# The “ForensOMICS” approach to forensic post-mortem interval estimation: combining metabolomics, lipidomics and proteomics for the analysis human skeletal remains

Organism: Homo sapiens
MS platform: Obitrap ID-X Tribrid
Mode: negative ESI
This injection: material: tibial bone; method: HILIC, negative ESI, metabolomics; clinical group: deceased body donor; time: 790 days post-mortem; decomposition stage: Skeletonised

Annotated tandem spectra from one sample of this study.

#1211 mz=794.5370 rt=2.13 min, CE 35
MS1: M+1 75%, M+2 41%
138.906 4
164.026 4
205.893 4
242.186 5 C12H24N3O2-
284.744 4
337.260 4
459.731 5
539.389 10
748.531 100 C39H70N7O7- (CH2O2 lost)
Assignment: Composition C40H72N7O9-; not identified further. Class: Carboxylic acids and derivatives.

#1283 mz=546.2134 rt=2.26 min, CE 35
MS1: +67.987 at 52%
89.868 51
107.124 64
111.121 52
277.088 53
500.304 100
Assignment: No annotation.

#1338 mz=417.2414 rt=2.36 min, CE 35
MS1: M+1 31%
76.996 3
93.034 9 C6H5O-
107.104 3
129.937 3
149.096 19 C10H13O-
255.138 10 C17H19O2- (C11H14O lost)
267.138 7 C18H19O2- (C10H14O lost)
311.200 6 C21H27O2- (C7H6O lost)
323.200 6 C22H27O2- (C6H6O lost)
417.242 100 C28H33O3- (precursor)
Assignment: C28H33O3-; most likely C28H34O3 as [M-H]-. No structure assigned. Class: Benzene and substituted derivatives.
Ranked candidates for C28H34O3 [M-H]-: 2,6-bis[(3-tert-butyl-2-hydroxyphenyl)methyl]phenol, CC(C)(C)c1cccc(Cc2cccc(Cc3cccc(C(C)(C)C)c3O)c2O)c1O 0.13; CC(C)(C)c1ccc(O)c(Cc2cc(C(C)(C)C)cc(Cc3ccccc3O)c2O)c1 (in silico) 0.11; something else 0.76

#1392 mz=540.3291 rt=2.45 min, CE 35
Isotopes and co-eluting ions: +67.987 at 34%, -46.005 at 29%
198.148 34 C11H20NO2-
255.232 81 C16H31O2-
285.850 41
325.868 39
480.308 100 C23H47NO7P- (C2H4O2 lost)
Assignment: lysophosphatidylcholine; LPC 16:0; C24H50NO7P; [M+HCOO]-.

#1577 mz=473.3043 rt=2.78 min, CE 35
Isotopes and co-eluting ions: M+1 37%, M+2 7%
149.096 19 C10H13O-
311.200 19 C21H27O2- (C11H14O lost)
323.200 14 C22H27O2- (C10H14O lost)
473.304 100 C32H41O3- (precursor)
Assignment: Composition C32H41O3-; not identified further. Class: Benzene and substituted derivatives.

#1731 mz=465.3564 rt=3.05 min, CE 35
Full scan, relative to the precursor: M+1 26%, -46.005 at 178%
260.872 5
373.345 6 C26H45O- (C2H4O4 lost)
419.351 100 C27H47O3- (CH2O2 lost)
Assignment: Composition C28H49O5-; not identified further. Another ion of the same compound would help confirm this.

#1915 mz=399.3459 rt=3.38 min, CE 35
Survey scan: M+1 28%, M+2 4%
72.993 4 C2HO3-
75.008 7 C2H3O3-
323.330 2 C22H43O- (C2H4O3 lost)
353.341 2 C23H45O2- (CH2O2 lost)
399.346 100 C24H47O4- (precursor)
Assignment: Composition C24H47O4-; not identified further.

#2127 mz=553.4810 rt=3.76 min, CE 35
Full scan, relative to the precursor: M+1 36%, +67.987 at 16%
112.986 9
115.920 10
124.922 11
134.122 9
158.975 24
271.227 56 C16H31O3-
281.246 12 C18H33O2-
299.258 61 C18H35O3-
467.900 9
553.482 100 C34H65O5- (precursor)
Assignment: C34H65O5-; most likely C34H66O5 as [M-H]-. No structure assigned. Class: Fatty Acyls.
Ranked candidates for C34H66O5 [M-H]-: 11-(11-hydroxyhexadecanoyloxy)octadecanoic acid, CCCCCCCC(CCCCCCCCCC(=O)O)OC(=O)CCCCCCCCCC(O)CCCCC 0.15; 16-(18-hydroxyoctadecanoyloxy)hexadecanoic acid, O=C(O)CCCCCCCCCCCCCCCOC(=O)CCCCCCCCCCCCCCCCCO 0.09; CCCCCCCCCCCCCCCCC(OC(=O)CCCCCCCCCCCCCCCO)C(=O)O (in silico) 0.03; something else 0.73

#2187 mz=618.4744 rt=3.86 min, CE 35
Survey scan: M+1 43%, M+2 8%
144.082 2 C10H10N-
185.205 2
199.889 2
333.208 3
350.235 26 C17H36NO4S-
392.246 6 C19H38NO5S-
458.413 2
482.294 4
572.346 6
618.475 100 C34H68NO6S- (precursor)
Assignment: Composition C34H68NO6S-; not identified further. Class: Fatty Acyls.

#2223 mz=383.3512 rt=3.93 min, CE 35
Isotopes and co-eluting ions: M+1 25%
335.331 2 C23H43O- (CH4O2 lost)
337.346 45 C23H45O- (CH2O2 lost)
383.351 100 C24H47O3- (precursor)
Assignment: Composition C24H47O3-; not identified further. Class: Fatty Acyls.

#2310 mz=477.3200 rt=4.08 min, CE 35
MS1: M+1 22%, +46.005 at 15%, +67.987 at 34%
105.067 16
126.852 15
179.141 15
243.010 15
346.268 16
369.314 56 C26H41O- (C2H4O5 lost)
385.309 21 C26H41O2- (C2H4O4 lost)
395.474 15
403.320 20 C26H43O3- (C2H2O3 lost)
431.315 100 C27H43O4- (CH2O2 lost)
Assignment: Composition C28H45O6-; not identified further.

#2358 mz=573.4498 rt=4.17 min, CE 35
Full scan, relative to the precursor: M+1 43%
117.085 25
164.927 37
279.232 100 C18H31O2-
293.211 62 C18H29O3-
311.221 90 C18H31O4-
388.863 33
573.450 74 C36H61O5- (precursor)
Assignment: Composition C36H61O5-; not identified further. Class: Fatty Acyls.

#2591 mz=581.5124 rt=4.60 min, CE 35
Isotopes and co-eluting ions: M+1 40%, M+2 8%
281.247 14 C18H33O2-
299.258 100 C18H35O3-
581.513 78 C36H69O5- (precursor)
Assignment: C36H69O5-; most likely C36H70O5 as [M-H]-. No structure assigned. Class: Fatty Acyls.
Ranked candidates for C36H70O5 [M-H]-: 12-(12-hydroxyoctadecanoyloxy)octadecanoic acid, CCCCCCC(O)CCCCCCCCCCC(=O)OC(CCCCCC)CCCCCCCCCCC(=O)O 0.07; 12-(7-hydroxyoctadecanoyloxy)octadecanoic acid, CCCCCCCCCCCC(O)CCCCCC(=O)OC(CCCCCC)CCCCCCCCCCC(=O)O 0.04; something else 0.89

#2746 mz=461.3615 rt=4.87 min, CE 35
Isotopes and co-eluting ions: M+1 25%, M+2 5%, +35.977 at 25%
84.898 1
136.052 2
164.047 22
170.807 1
178.062 1
193.086 2 C11H13O3-
281.093 1
356.046 1
443.350 1 C29H47O3- (H2O lost)
461.362 100 C29H49O4- (precursor)
Assignment: C29H49O4-; most likely C29H50O4 as [M-H]-. No structure assigned.
Ranked candidates for C29H50O4 [M-H]-: CC1=C(C)C(=O)C2(CCC(C)(O)CCCC(C)CCCC(C)CCCC(C)C)OC2(C)C1=O 0.08; CC(=O)C12OC(C)(CCCC(C)CCCC(C)CCCC(C)C)CCC1(O)C(=O)C(C)=C2C 0.08; CC1=C(C)C2(OO)OC(C)(CCCC(C)CCCC(C)CCCC(C)C)CCC2=C(C)C1=O 0.04; CC1=C(C)C(=O)C2(C)OC(C)(CCCC(C)CCCC(C)CCCC(C)C)CCC2(O)C1=O 0.04; Alpha-Tocospiro A, CC(=O)C1(O)C(C)=C(C)C(=O)C12CCC(C)(CCCC(C)CCCC(C)CCCC(C)C)O2 0.03; something else 0.73

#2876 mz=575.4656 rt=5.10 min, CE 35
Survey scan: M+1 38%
130.034 6
164.183 6
168.108 5
274.853 5
280.130 6
281.247 100 C18H33O2-
293.211 37 C18H29O3-
311.221 75 C18H31O4-
557.454 14 C36H61O4- (H2O lost)
575.467 59 C36H63O5- (precursor)
Assignment: Tentative composition C36H63O5-. Class: Fatty Acyls.

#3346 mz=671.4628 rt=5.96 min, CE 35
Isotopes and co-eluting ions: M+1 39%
97.891 21
102.936 19
152.995 28 C3H6O5P-
164.799 21
253.196 19 C19H25-
255.232 100 C16H31O2-
279.232 33 C18H31O2-
391.224 28 C19H36O6P-
671.463 60 C37H68O8P- (precursor)
Assignment: Head-group and chain ions give phosphatidic acid: PA 16:0_18:2, C37H69O8P, [M-H]-.

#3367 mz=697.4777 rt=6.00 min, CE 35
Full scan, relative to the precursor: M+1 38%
152.995 63 C3H6O5P-
154.867 32
182.889 35
216.088 33
279.231 77 C18H31O2-
281.247 100 C18H33O2-
317.727 34
394.463 35
417.239 44 C21H38O6P-
697.480 75 C39H70O8P- (precursor)
Assignment: [M-H]- of PA 18:1_18:2, C39H71O8P (rule-based lipid annotation). Chain lengths come from the fragments; sn-positions and double-bond positions are open.

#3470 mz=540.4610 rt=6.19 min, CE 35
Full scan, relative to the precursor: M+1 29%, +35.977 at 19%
180.226 28
252.231 34 C16H30NO-
337.740 28
494.455 100 C31H60NO3- (CH2O2 lost)
Assignment: Composition C32H62NO5-; not identified further.

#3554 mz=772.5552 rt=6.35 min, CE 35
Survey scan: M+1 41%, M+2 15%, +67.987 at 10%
100.933 8
101.024 4 C4H5O3-
115.920 5
158.974 6
462.284 13
546.485 15 C35H64NO3-
564.497 6 C35H66NO4-
594.380 19 C29H56NO11- (C13H22 lost)
726.476 12
726.548 100 C41H76NO9- (CH2O2 lost)
Assignment: Composition C42H78NO11-; not identified further. Class: Sphingolipids.

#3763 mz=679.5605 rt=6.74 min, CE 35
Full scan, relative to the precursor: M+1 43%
131.082 19 C5H11N2O2-
202.971 10
265.253 20 C18H33O-
311.258 30 C19H35O3-
323.305 19 C20H39N2O-
367.295 100 C21H39N2O3-
541.281 9
591.202 9
620.381 10
679.560 46 C40H75N2O6- (precursor)
Assignment: Composition C40H75N2O6-; not identified further. Class: Carboxylic acids and derivatives.
